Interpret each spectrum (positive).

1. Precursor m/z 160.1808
72.0811|100 "C4H10N+ (C4H12N2 lost)"
72.9374|2
89.1075|5 "C4H13N2+ (C4H9N lost)"
113.9638|11
126.1279|16
127.9795|2
131.9744|5
133.0347|2
143.1544|3
160.1811|14 "C8H22N3+ (precursor)"
-> The ion is C8H22N3+. Likely class: Organonitrogen compounds. Estimated probability 1.00.

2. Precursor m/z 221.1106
58.0657|36 "C3H8N+ (C9H9NS lost)"
84.9599|4
90.9767|3
100.0216|5 "C4H6NS+ (C8H11N lost)"
100.9912|4
105.0700|100 "C8H9+ (C4H8N2S lost)"
122.0965|16 "C8H12N+ (C4H5NS lost)"
164.0531|3
179.0229|5
221.1108|32 "C12H17N2S+ (precursor)"
-> C12H17N2S+; most likely C12H16N2S as [M+H]+. No structure assigned. Likely class: Benzene and substituted derivatives. Estimated probability 0.97.
Ranked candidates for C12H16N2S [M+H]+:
- 1-[(4-methylphenyl)methyl]-3-prop-2-enylthiourea, C=CCNC(=S)NCc1ccc(C)cc1: 0.11
- not listed: 0.89

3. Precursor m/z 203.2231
58.0657|4 "C3H8N+ (C7H19N3 lost)"
72.0811|7 "C4H10N+ (C6H17N3 lost)"
84.0810|9 "C5H10N+ (C5H17N3 lost)"
112.1123|85
129.1388|100 "C7H17N2+ (C3H10N2 lost)"
158.9811|4
163.0350|5
175.0280|8
189.0005|7
203.2234|15 "C10H27N4+ (precursor)"
-> Putatively Spermine (C10H26N4, [M+H]+): C(CCNCCCN)CNCCCN. Belongs to Organonitrogen compounds.

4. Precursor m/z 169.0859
81.0702|35 "C6H9+ (C3H4O3 lost)"
99.0805|5 "C6H11O+ (C3H2O2 lost)"
109.0650|100 "C7H9O+ (C2H4O2 lost)"
111.0442|19 "C6H7O2+ (C3H6O lost)"
123.0806|46 "C8H11O+ (CH2O2 lost)"
125.0191|5
127.0756|7 "C7H11O2+ (C2H2O lost)"
154.9077|5
155.0297|8
169.0862|13 "C9H13O3+ (precursor)"
-> The ion is C9H13O3+. Estimated probability 1.00.

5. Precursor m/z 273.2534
72.0811|100 "C4H10N+"
84.0810|9 "C5H10N+ (C10H23NO2 lost)"
84.9599|9
86.0966|10 "C5H12N+ (C10H21NO2 lost)"
110.0714|8
202.1804|5 "C11H24NO2+ (C4H9N lost)"
204.9335|9
222.9440|8
256.2275|98 "C15H30NO2+ (NH3 lost)"
273.2539|43 "C15H33N2O2+ (precursor)"
-> The ion is C15H33N2O2+. Estimated probability 1.00.

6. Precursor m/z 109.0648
56.9654|11
67.0547|33 "C5H7+ (C2H2O lost)"
69.0339|7 "C4H5O+ (C3H4 lost)"
79.0182|9 "C5H3O+ (C2H6 lost)"
79.0545|58 "C6H7+ (CH2O lost)"
81.0702|100 "C6H9+ (CO lost)"
88.0233|7
97.0078|15
99.0034|24
109.0650|73 "C7H9O+ (precursor)"
-> The ion is C7H9O+. Estimated probability 1.00.

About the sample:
Acquired on: Q Exactive
Preparation in this study: Chemical standards in a well plate, analysed on a Q Exactive in positive mode.
Method: Q Exactive, positive mode
Run type: standard
Title: MSMS-Chooser - GNPS00001
